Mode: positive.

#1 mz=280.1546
strong (>30%): 280.1546 [C15H22NO4+ precursor]
medium (5-30%): 182.1178 [C10H16NO2+ loss of C5H6O2]
weak (<5%): 110.0965 [C7H12N+] 134.0967 [C9H12N+] 148.1120 [C10H14N+] 165.0662 166.1227 [C10H16NO+] 194.0807 [C10H12NO3+ loss of C5H10O] 194.1173 [C11H16NO2+ loss of C4H6O2] 195.0892 [C10H13NO3+•] 206.1177 [C12H16NO2+ loss of C3H6O2] 216.1383 [C14H18NO+ loss of CH2O2 + H2O] 218.1165 220.1326 [C13H18NO2+ loss of C2H4O2] 234.1124 [C13H16NO3+ loss of C2H6O] 234.1488 [C14H20NO2+ loss of CH2O2] 244.0975 244.1333 [C15H18NO2+ loss of 2 H2O] 262.1041 262.1444 [C15H20NO3+ loss of H2O] 262.1807 263.1029
ID: The ion is C15H22NO4+. Retention time: 119 s.

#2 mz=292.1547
strong (>30%): 292.1548 [C16H22NO4+ precursor]
medium (5-30%): 96.0808 [C6H10N+] 274.1443 [C16H20NO3+ loss of H2O]
weak (<5%): 83.0731 84.0809 173.0594 176.1437 192.1025 204.1018 228.1016 [C14H14NO2+ loss of C2H8O2] 228.1389 [C15H18NO+ loss of CH2O2 + H2O] 230.1557 232.1336 [C14H18NO2+ loss of C2H4O2] 246.1492 [C15H20NO2+ loss of CH2O2] 256.1346 [C16H18NO2+ loss of 2 H2O] 274.1140 275.1053 275.1386
ID: Likely formula C16H21NO4 ([M+H]+, ion C16H22NO4+). Retention time: 111 s.
Ranked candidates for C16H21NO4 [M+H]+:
  O=C1CC2CC3C(=O)C4(O)N5CCCC13C4(C2)C(O)CC5, p=0.19
  O=C1C=C2C(O)(CCCN3CCC4=CCC(O)CC423)CO1, p=0.12
  other, p=0.69

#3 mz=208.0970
strong (>30%): 163.0391 [C9H7O3+ loss of C2H7N] 208.0973 [C11H14NO3+ precursor]
medium (5-30%): 190.0861 [C11H12NO2+ loss of H2O]
weak (<5%): 91.0542 162.0913 164.0705 190.1225
ID: The ion is C11H14NO3+. Retention time: 120 s.

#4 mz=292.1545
strong (>30%): 292.1550 [C16H22NO4+ precursor]
medium (5-30%): 274.1439 [C16H20NO3+ loss of H2O]
weak (<5%): 83.0731 96.0441 96.0808 [C6H10N+] 119.0857 [C9H11+] 147.0809 [C10H11O+] 162.0918 163.0753 192.1018 [C11H14NO2+] 228.1016 [C14H14NO2+ loss of C2H8O2] 228.1388 [C15H18NO+ loss of CH2O2 + H2O] 230.1544 [C15H20NO+ loss of CH2O3] 232.1334 [C14H18NO2+ loss of C2H4O2] 246.1119 [C14H16NO3+ loss of C2H6O] 246.1488 [C15H20NO2+ loss of CH2O2] 248.1653 256.1338 [C16H18NO2+ loss of 2 H2O] 274.0759 274.1093 275.1060 275.1399
ID: Likely formula C16H21NO4 ([M+H]+, ion C16H22NO4+). Retention time: 117 s.
Ranked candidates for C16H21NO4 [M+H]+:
  O=C1CC2CC3C(=O)C4(O)N5CCCC13C4(C2)C(O)CC5, p=0.19
  O=C1C=C2C(O)(CCCN3CCC4=CCC(O)CC423)CO1, p=0.12
  other, p=0.69

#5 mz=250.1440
strong (>30%): 250.1440 [C14H20NO3+ precursor]
medium (5-30%): 232.1335 [C14H18NO2+ loss of H2O]
weak (<5%): 126.0550 [C6H8NO2+] 134.0965 [C9H12N+] 140.0707 [C7H10NO2+] 176.1068 [C11H14NO+ loss of C3H6O2] 178.0860 [C10H12NO2+ loss of C4H8O] 186.1279 [C13H16N+ loss of CH2O2 + H2O] 188.1264 190.0862 [C11H12NO2+ loss of C3H8O] 190.1225 [C12H16NO+ loss of C2H4O2] 192.1021 [C11H14NO2+ loss of C3H6O] 200.0912 204.1025 [C12H14NO2+ loss of C2H6O] 204.1391 [C13H18NO+ loss of CH2O2] 205.0970 206.1174 [C12H16NO2+ loss of C2H4O] 214.1226 [C14H16NO+ loss of 2 H2O] 214.1593 232.0965 232.1702 233.1359
ID: The ion is C14H20NO3+. Retention time: 117 s.

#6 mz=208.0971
strong (>30%): 163.0391 [C9H7O3+ loss of C2H7N] 208.0968 [C11H14NO3+ precursor]
weak (<5%): 190.0860 [C11H12NO2+ loss of H2O]
ID: The ion is C11H14NO3+. Retention time: 107 s.

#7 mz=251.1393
strong (>30%): 206.0813 [C11H12NO3+ loss of C2H7N] 251.1405 [C13H19N2O3+ precursor]
medium (5-30%): 117.0910 [C6H13O2+] 163.0390 [C9H7O3+ loss of C4H12N2] 179.0338 192.1020 [C11H14NO2+ loss of C2H5NO] 219.1132 [C12H15N2O2+ loss of CH4O] 224.0920 233.0939 233.1287 [C13H17N2O2+ loss of H2O]
weak (<5%): 161.0233 178.0862 202.0860 234.1126
ID: The ion is C13H19N2O3+. Retention time: 115 s.

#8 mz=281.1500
strong (>30%): 281.1507 [C14H21N2O4+ precursor]
medium (5-30%): 123.0791 245.1286 [C14H17N2O2+ loss of 2 H2O] 263.1392 [C14H19N2O3+ loss of H2O]
weak (<5%): 122.0712 147.0801 [C10H11O+] 163.0861 165.0778 183.1209 189.1028 192.1015 207.1141 218.0818 [C12H12NO3+ loss of C2H9NO] 219.1129 [C12H15N2O2+ loss of C2H6O2] 219.1475 221.1285 235.1076 [C12H15N2O3+ loss of C2H6O] 235.1473 236.0924 [C12H14NO4+ loss of C2H7N] 237.1231 263.1028 264.0865
ID: The ion is C14H21N2O4+. Retention time: 119 s.

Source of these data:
Source given for the study: environmental samples
MS platform: Q Exactive
Preparation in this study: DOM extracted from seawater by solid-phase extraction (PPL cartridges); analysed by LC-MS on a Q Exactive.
Sample: extract: solid-phase extraction (PPL); material: coral reef seawater dissolved organic matter; setting: coral reef; method: Q Exactive LC-MS
Dataset: DOM - Curacao Coral Reef
Keywords: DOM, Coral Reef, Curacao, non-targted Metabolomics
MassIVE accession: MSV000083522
